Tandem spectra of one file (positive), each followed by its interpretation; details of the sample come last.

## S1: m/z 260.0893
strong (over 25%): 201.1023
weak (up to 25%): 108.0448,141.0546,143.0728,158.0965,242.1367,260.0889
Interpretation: No annotation. Elutes at 224 s.

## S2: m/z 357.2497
strong (over 25%): 112.0759 [C6H10NO+],154.0974 [C7H12N3O+],195.1491 [C11H19N2O+],196.1331 [C11H18NO2+],213.1596 [C11H21N2O2+],239.1388 [C12H19N2O3+],256.1653 [C12H22N3O3+],279.2064 [C16H27N2O2+ loss of CH6N2O2],297.2169 [C16H29N2O3+ loss of CH4N2O]
weak (up to 25%): 238.1548 [C12H20N3O2+]
Interpretation: Tentative composition C17H33N4O4+. Elutes at 227 s.

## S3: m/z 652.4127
strong (over 25%): 89.0602 [C4H9O2+],133.0861 [C6H13O3+]
weak (up to 25%): 87.0446 [C4H7O2+],131.0700 [C6H11O3+],177.1120 [C8H17O4+],221.1382 [C10H21O5+],239.0792,251.0870,436.0705,635.3879 [C28H59O15+ loss of NH3]
Interpretation: C28H58O15, [M+NH4]+: HO-PEG14-OH or an isomer (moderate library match). OCCOCCOCCOCCOCCOCCOCCOCCOCCOCCOCCOCCOCCOCCO. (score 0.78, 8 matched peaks). Elutes at 228 s.

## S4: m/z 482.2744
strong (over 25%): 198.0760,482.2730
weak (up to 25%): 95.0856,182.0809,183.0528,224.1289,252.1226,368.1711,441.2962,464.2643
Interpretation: No annotation. Elutes at 228 s.

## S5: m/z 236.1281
strong (over 25%): 99.0444 [C5H7O2+],120.0809 [C8H10N+],162.0912 [C10H12NO+ loss of C3H6O2]
weak (up to 25%): 91.0547 [C7H7+],176.1069 [C11H14NO+ loss of C2H4O2],177.0909 [C11H13O2+ loss of C2H5NO],218.1174 [C13H16NO2+ loss of H2O],236.1280 [precursor]
Interpretation: Composition C13H18NO3+; not identified further. Likely class: Benzene and substituted derivatives. Elutes at 229 s.

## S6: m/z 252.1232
strong (over 25%): 150.0913 [C9H12NO+],192.1018 [C11H14NO2+ loss of C2H4O2]
weak (up to 25%): 133.0648 [C9H9O+],137.0597 [C8H9O2+],165.0910 [C10H13O2+ loss of C3H5NO2],179.1178,193.0860 [C11H13O3+ loss of C2H5NO],210.1125 [C11H16NO3+ loss of C2H2O],211.1441,252.1233 [precursor]
Interpretation: Likely formula C13H17NO4 ([M+H]+, ion C13H18NO4+). Likely class: Carboxylic acids and derivatives. Elutes at 229 s.
Structure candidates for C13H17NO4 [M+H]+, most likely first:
0.11 methyl (2S)-2-acetamido-3-(4-methoxyphenyl)propanoate, COC(=O)C(Cc1ccc(OC)cc1)NC(C)=O
0.04 COC(=O)C(C)(Cc1ccc(O)cc1)NC(C)=O
0.85 not listed

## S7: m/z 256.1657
strong (over 25%): 112.0760 [C6H10NO+],129.1024 [C6H13N2O+],137.0710 [C7H9N2O+],154.0975 [C7H12N3O+],155.0815 [C7H11N2O2+],239.1390 [C12H19N2O3+ loss of NH3],256.1654 [precursor]
weak (up to 25%): 111.0920 [C6H11N2+],172.1082 [C7H14N3O2+ loss of C5H8O],213.1597 [C11H21N2O2+ loss of HNCO]
Interpretation: Tentative composition C12H22N3O3+. Elutes at 231 s.

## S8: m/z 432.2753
strong (over 25%): 182.0812 [C9H12NO3+],290.1750 [C17H24NO3+],414.2644 [C25H36NO4+ loss of H2O],432.2746 [precursor]
weak (up to 25%): 89.0603,168.0652 [C8H10NO3+],208.0974 [C11H14NO3+],318.1707 [C18H24NO4+],330.2071 [C20H28NO3+],348.2155 [C20H30NO4+ loss of C5H8O]
Interpretation: Likely formula C25H37NO5 ([M+H]+, ion C25H38NO5+). Elutes at 233 s.

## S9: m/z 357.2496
strong (over 25%): 112.0759 [C6H10NO+],154.0973 [C7H12N3O+],195.1490 [C11H19N2O+],196.1330 [C11H18NO2+],213.1595 [C11H21N2O2+],239.1387 [C12H19N2O3+],256.1652 [C12H22N3O3+],279.2063 [C16H27N2O2+ loss of CH6N2O2],297.2168 [C16H29N2O3+ loss of CH4N2O]
weak (up to 25%): 238.1546 [C12H20N3O2+]
Interpretation: Tentative composition C17H33N4O4+. Elutes at 233 s.

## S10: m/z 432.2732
strong (over 25%): 182.0812 [C9H12NO3+],290.1748 [C17H24NO3+],414.2640 [C25H36NO4+ loss of H2O],432.2752 [precursor]
weak (up to 25%): 89.0603,168.0648 [C8H10NO3+],208.0968 [C11H14NO3+],308.1863 [C17H26NO4+],318.1696 [C18H24NO4+],336.1812 [C18H26NO5+ loss of C7H12]
Interpretation: Likely formula C25H37NO5 ([M+H]+, ion C25H38NO5+). Elutes at 234 s.

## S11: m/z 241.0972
strong (over 25%): 199.0864 [C12H11N2O+ loss of C2H2O],227.0813 [C13H11N2O2+ loss of CH2],241.0969 [precursor]
weak (up to 25%): 154.0650,181.0757 [C12H9N2+ loss of C2H4O2]
Interpretation: Likely formula C14H12N2O2 ([M+H]+, ion C14H13N2O2+). Elutes at 234 s.
Structure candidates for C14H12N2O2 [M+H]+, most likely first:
0.16 COC(=O)c1cc2c([nH]c3ccccc32)c(C)n1
0.84 not listed

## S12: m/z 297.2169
strong (over 25%): 112.0759 [C6H10NO+],178.1226 [C11H16NO+],195.1492 [C11H19N2O+],196.1331 [C11H18NO2+],213.1596 [C11H21N2O2+ loss of C5H8O],279.2065 [C16H27N2O2+ loss of H2O]
weak (up to 25%): 85.0653 [C5H9O+],94.0656 [C6H8N+],111.0920 [C6H11N2+],297.2170 [precursor]
Interpretation: Composition C16H29N2O3+; not identified further. Elutes at 235 s.

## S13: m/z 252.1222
strong (over 25%): 150.0913 [C9H12NO+],192.1019 [C11H14NO2+ loss of C2H4O2],211.1442
weak (up to 25%): 91.0547 [C7H7+],101.0600,116.0709,133.0649 [C9H9O+],134.0812,210.1124 [C11H16NO3+ loss of C2H2O],252.1231 [precursor]
Interpretation: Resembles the [M+H]+ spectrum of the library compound (CC(=O)N1CCc2ccccc2C1CC(=O)O, m/z 234.1125); the precursor differs by +H2O. Ion formula C13H18NO4+. The formula is firmer than the structure. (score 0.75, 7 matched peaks). Elutes at 237 s.

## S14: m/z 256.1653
strong (over 25%): 112.0760 [C6H10NO+],129.1023 [C6H13N2O+],137.0709 [C7H9N2O+],154.0974 [C7H12N3O+],155.0814 [C7H11N2O2+],213.1597 [C11H21N2O2+ loss of HNCO],239.1390 [C12H19N2O3+ loss of NH3],256.1655 [precursor]
weak (up to 25%): 172.1080 [C7H14N3O2+ loss of C5H8O],238.1549 [C12H20N3O2+ loss of H2O]
Interpretation: Tentative composition C12H22N3O3+. Elutes at 237 s.

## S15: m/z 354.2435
strong (over 25%): 107.0860 [C8H11+],108.0480,171.1169 [C13H15+],195.1172 [C15H15+],197.1322 [C15H17+],209.1325 [C16H17+],221.1322 [C17H17+],223.1483 [C17H19+],235.1477 [C18H19+],277.1947 [C21H25+ loss of C2H7NO2]
Interpretation: Likely formula C23H31NO2 ([M+H]+, ion C23H32NO2+). Elutes at 237 s.

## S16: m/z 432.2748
strong (over 25%): 182.0812 [C9H12NO3+],290.1748 [C17H24NO3+],414.2643 [C25H36NO4+ loss of H2O],432.2744 [precursor]
weak (up to 25%): 168.0652 [C8H10NO3+],183.0890,208.0969 [C11H14NO3+],318.1699 [C18H24NO4+],336.1804 [C18H26NO5+ loss of C7H12],348.2173 [C20H30NO4+ loss of C5H8O]
Interpretation: Likely formula C25H37NO5 ([M+H]+, ion C25H38NO5+). Elutes at 239 s.

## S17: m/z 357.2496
strong (over 25%): 112.0759 [C6H10NO+],154.0974 [C7H12N3O+],195.1491 [C11H19N2O+],196.1331 [C11H18NO2+],213.1596 [C11H21N2O2+],239.1388 [C12H19N2O3+],256.1653 [C12H22N3O3+],279.2064 [C16H27N2O2+ loss of CH6N2O2],297.2169 [C16H29N2O3+ loss of CH4N2O]
weak (up to 25%): 238.1548 [C12H20N3O2+]
Interpretation: Tentative composition C17H33N4O4+. Elutes at 240 s.

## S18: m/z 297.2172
strong (over 25%): 112.0760 [C6H10NO+],178.1226 [C11H16NO+],195.1492 [C11H19N2O+],196.1332 [C11H18NO2+],213.1597 [C11H21N2O2+ loss of C5H8O],279.2065 [C16H27N2O2+ loss of H2O]
weak (up to 25%): 85.0653 [C5H9O+],94.0656 [C6H8N+],111.0920 [C6H11N2+],297.2171 [precursor]
Interpretation: Composition C16H29N2O3+; not identified further. Elutes at 241 s.

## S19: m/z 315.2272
strong (over 25%): 112.0760 [C6H10NO+],195.1492 [C11H19N2O+],196.1332 [C11H18NO2+],213.1597 [C11H21N2O2+],279.2066 [C16H27N2O2+ loss of 2 H2O],297.2172 [C16H29N2O3+ loss of H2O]
weak (up to 25%): 85.0653 [C5H9O+],94.0656 [C6H8N+],111.0920 [C6H11N2+],178.1226
Interpretation: Likely formula C16H30N2O4 ([M+H]+, ion C16H31N2O4+). Elutes at 241 s.
Structure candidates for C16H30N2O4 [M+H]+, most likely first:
0.15 CC(C)CC(=O)NCC1CCC(NC(=O)CC(C)C)C(O)O1
0.85 not listed

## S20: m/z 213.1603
strong (over 25%): 111.0920 [C6H11N2+],112.0760 [C6H10NO+],129.1023 [C6H13N2O+ loss of C5H8O],185.0711,196.1334 [C11H18NO2+ loss of NH3],213.1599 [precursor]
weak (up to 25%): 94.0292 [C5H4NO+],94.0657 [C6H8N+],140.1432 [C9H18N+ loss of C2H3NO2],195.1500 [C11H19N2O+ loss of H2O]
Interpretation: Composition C11H21N2O2+; not identified further. Elutes at 244 s.

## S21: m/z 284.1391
strong (over 25%): 130.0652 [C9H8N+ indolylmethyl (quinolinium)]
weak (up to 25%): 132.0808 [C9H10N+ (piece *Cc1c[nH]c2ccccc12)],159.0917 [C10H11N2+ tryptophan immonium],170.0600 [C11H8NO+],284.1391 [precursor]
Interpretation: [M+H]+ of cyclo(L-Trp-L-Pro) (C16H17N3O2); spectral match. O=C1NC(Cc2c[nH]c3ccccc23)C(=O)N2CCCC12. Belongs to Organic acids and derivatives > Carboxylic acids and derivatives. Elutes at 245 s.

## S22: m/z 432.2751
strong (over 25%): 182.0811 [C9H12NO3+],290.1748 [C17H24NO3+],414.2638 [C25H36NO4+ loss of H2O],432.2740 [precursor]
weak (up to 25%): 168.0655 [C8H10NO3+],208.0967 [C11H14NO3+],308.1852 [C17H26NO4+],318.1697 [C18H24NO4+],336.1803 [C18H26NO5+ loss of C7H12],348.2169 [C20H30NO4+ loss of C5H8O]
Interpretation: Likely formula C25H37NO5 ([M+H]+, ion C25H38NO5+). Elutes at 245 s.

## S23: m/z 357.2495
strong (over 25%): 112.0759 [C6H10NO+],154.0974 [C7H12N3O+],195.1491 [C11H19N2O+],196.1331 [C11H18NO2+],213.1596 [C11H21N2O2+],238.1547 [C12H20N3O2+],239.1388 [C12H19N2O3+],256.1653 [C12H22N3O3+],279.2064 [C16H27N2O2+ loss of CH6N2O2],297.2170 [C16H29N2O3+ loss of CH4N2O]
Interpretation: Tentative composition C17H33N4O4+. Elutes at 246 s.

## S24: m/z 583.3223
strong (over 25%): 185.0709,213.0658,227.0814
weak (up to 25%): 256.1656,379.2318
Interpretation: No annotation. Elutes at 246 s.

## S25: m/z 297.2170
strong (over 25%): 112.0760 [C6H10NO+],195.1492 [C11H19N2O+],196.1332 [C11H18NO2+],213.1596 [C11H21N2O2+ loss of C5H8O],279.2065 [C16H27N2O2+ loss of H2O],297.2172 [precursor]
weak (up to 25%): 85.0653 [C5H9O+],94.0656 [C6H8N+],111.0920 [C6H11N2+],178.1225 [C11H16NO+]
Interpretation: Composition C16H29N2O3+; not identified further. Elutes at 247 s.

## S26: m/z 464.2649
strong (over 25%): 182.0812 [C9H12NO3+],212.0917 [C10H14NO4+],380.2064 [C20H30NO6+ loss of C5H8O],464.2647 [precursor]
weak (up to 25%): 109.1015 [C8H13+],123.0810 [C8H11O+],125.0961 [C8H13O+],198.0761 [C9H12NO4+],350.1600 [C18H24NO6+],446.2536 [C25H36NO6+ loss of H2O]
Interpretation: Tentative composition C25H38NO7+. Elutes at 248 s.

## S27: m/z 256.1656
strong (over 25%): 112.0760 [C6H10NO+],129.1024 [C6H13N2O+],137.0710 [C7H9N2O+],154.0974 [C7H12N3O+],155.0814 [C7H11N2O2+],213.1596 [C11H21N2O2+ loss of HNCO],239.1394 [C12H19N2O3+ loss of NH3],256.1654 [precursor]
weak (up to 25%): 172.1079 [C7H14N3O2+ loss of C5H8O],238.1548 [C12H20N3O2+ loss of H2O]
Interpretation: Tentative composition C12H22N3O3+. Elutes at 248 s.

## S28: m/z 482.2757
strong (over 25%): 198.0761 [C9H12NO4+],482.2749 [precursor]
weak (up to 25%): 109.1015,182.0813 [C9H12NO3+],183.0526,210.0767,212.0917 [C10H14NO4+],224.1281 [C12H18NO3+],252.1225 [C13H18NO4+],464.2647 [C25H38NO7+ loss of H2O]
Interpretation: Formula only (level 4): ion C25H40NO8+; adduct uncertain. Elutes at 250 s.

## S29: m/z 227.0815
strong (over 25%): 185.0709 [C11H9N2O+ loss of C2H2O],213.0657 [C12H9N2O2+ loss of CH2],227.0813 [precursor]
Interpretation: Composition C13H11N2O2+; not identified further. Elutes at 251 s.

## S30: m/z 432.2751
strong (over 25%): 182.0812 [C9H12NO3+],290.1748 [C17H24NO3+],414.2641 [C25H36NO4+ loss of H2O],432.2744 [precursor]
weak (up to 25%): 168.0654 [C8H10NO3+],208.0968 [C11H14NO3+],308.1853 [C17H26NO4+],318.1699 [C18H24NO4+],336.1804 [C18H26NO5+ loss of C7H12],348.2168 [C20H30NO4+ loss of C5H8O]
Interpretation: Likely formula C25H37NO5 ([M+H]+, ion C25H38NO5+). Elutes at 251 s.

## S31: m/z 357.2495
strong (over 25%): 112.0760 [C6H10NO+],154.0974 [C7H12N3O+],195.1491 [C11H19N2O+],196.1331 [C11H18NO2+],213.1596 [C11H21N2O2+],238.1547 [C12H20N3O2+],239.1388 [C12H19N2O3+],256.1653 [C12H22N3O3+],279.2064 [C16H27N2O2+ loss of CH6N2O2],297.2169 [C16H29N2O3+ loss of CH4N2O]
Interpretation: Tentative composition C17H33N4O4+. Elutes at 252 s.

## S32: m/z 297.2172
strong (over 25%): 112.0759 [C6H10NO+],178.1225 [C11H16NO+],195.1491 [C11H19N2O+],196.1331 [C11H18NO2+],213.1595 [C11H21N2O2+ loss of C5H8O],279.2064 [C16H27N2O2+ loss of H2O],297.2170 [precursor]
weak (up to 25%): 85.0653 [C5H9O+],94.0655 [C6H8N+],111.0919 [C6H11N2+]
Interpretation: Composition C16H29N2O3+; not identified further. Elutes at 252 s.

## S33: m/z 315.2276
strong (over 25%): 112.0759 [C6H10NO+],195.1491 [C11H19N2O+],196.1331 [C11H18NO2+],213.1595 [C11H21N2O2+],279.2064 [C16H27N2O2+ loss of 2 H2O],297.2169 [C16H29N2O3+ loss of H2O]
weak (up to 25%): 94.0655 [C6H8N+],111.0919 [C6H11N2+],129.1023 [C6H13N2O+],178.1225
Interpretation: Likely formula C16H30N2O4 ([M+H]+, ion C16H31N2O4+). Elutes at 253 s.
Structure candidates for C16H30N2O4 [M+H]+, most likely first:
0.15 CC(C)CC(=O)NCC1CCC(NC(=O)CC(C)C)C(O)O1
0.85 not listed

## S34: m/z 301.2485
strong (over 25%): 98.0968 [C6H12N+],116.1072 [C6H14NO+],182.1539 [C11H20NO+],283.2377 [C16H31N2O2+ loss of H2O]
weak (up to 25%): 81.0704 [C6H9+],85.0653 [C5H9O+],199.1803 [C11H23N2O+],200.1643 [C11H22NO2+],217.1909 [C11H25N2O2+ loss of C5H8O],301.2482 [precursor]
Interpretation: Composition C16H33N2O3+; not identified further. Elutes at 253 s.

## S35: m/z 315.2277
strong (over 25%): 112.0759 [C6H10NO+],195.1491 [C11H19N2O+],196.1331 [C11H18NO2+],213.1595 [C11H21N2O2+],279.2064 [C16H27N2O2+ loss of 2 H2O],297.2169 [C16H29N2O3+ loss of H2O]
weak (up to 25%): 85.0653 [C5H9O+],94.0655 [C6H8N+],111.0919 [C6H11N2+],178.1225
Interpretation: Likely formula C16H30N2O4 ([M+H]+, ion C16H31N2O4+). Elutes at 258 s.
Structure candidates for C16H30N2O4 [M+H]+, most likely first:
0.15 CC(C)CC(=O)NCC1CCC(NC(=O)CC(C)C)C(O)O1
0.85 not listed

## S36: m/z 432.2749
strong (over 25%): 182.0812 [C9H12NO3+],290.1749 [C17H24NO3+],414.2640 [C25H36NO4+ loss of H2O],432.2748 [precursor]
weak (up to 25%): 168.0655 [C8H10NO3+],208.0968 [C11H14NO3+],308.1856 [C17H26NO4+],318.1699 [C18H24NO4+],336.1801 [C18H26NO5+ loss of C7H12],348.2169 [C20H30NO4+ loss of C5H8O]
Interpretation: Likely formula C25H37NO5 ([M+H]+, ion C25H38NO5+). Elutes at 262 s.

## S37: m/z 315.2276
strong (over 25%): 112.0760 [C6H10NO+],195.1492 [C11H19N2O+],196.1332 [C11H18NO2+],213.1596 [C11H21N2O2+],279.2065 [C16H27N2O2+ loss of 2 H2O],297.2170 [C16H29N2O3+ loss of H2O]
weak (up to 25%): 111.0919 [C6H11N2+],161.0960 [C11H13O+],178.1227,238.1436 [C13H20NO3+ loss of C3H11NO]
Interpretation: Likely formula C16H30N2O4 ([M+H]+, ion C16H31N2O4+). Elutes at 264 s.
Structure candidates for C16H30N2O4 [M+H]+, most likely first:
0.15 CC(C)CC(=O)NCC1CCC(NC(=O)CC(C)C)C(O)O1
0.85 not listed

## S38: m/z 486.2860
strong (over 25%): 91.0547 [C7H7+],93.0703 [C7H9+],100.0761 [C5H10NO+],105.0702 [C8H9+],119.0857 [C9H11+],131.0856 [C10H11+],143.0855 [C11H11+],145.1012 [C11H13+],468.2755 [C28H38NO5+ loss of H2O],486.2881 [precursor]
Interpretation: Composition C28H40NO6+; not identified further. Elutes at 266 s.

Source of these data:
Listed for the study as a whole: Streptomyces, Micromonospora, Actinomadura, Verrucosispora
MS platform: Q Exactive
Study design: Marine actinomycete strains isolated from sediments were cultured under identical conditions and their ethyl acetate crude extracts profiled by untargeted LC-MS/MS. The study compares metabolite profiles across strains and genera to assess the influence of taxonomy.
Time: 7 days
Material: bacterial culture crude extract
Strain: PTE-034
Extract: ethyl acetate
Method: Q Exactive, C18, positive mode
Medium: medium A1
Data set: Bacterial extracts from Spur Estremadura
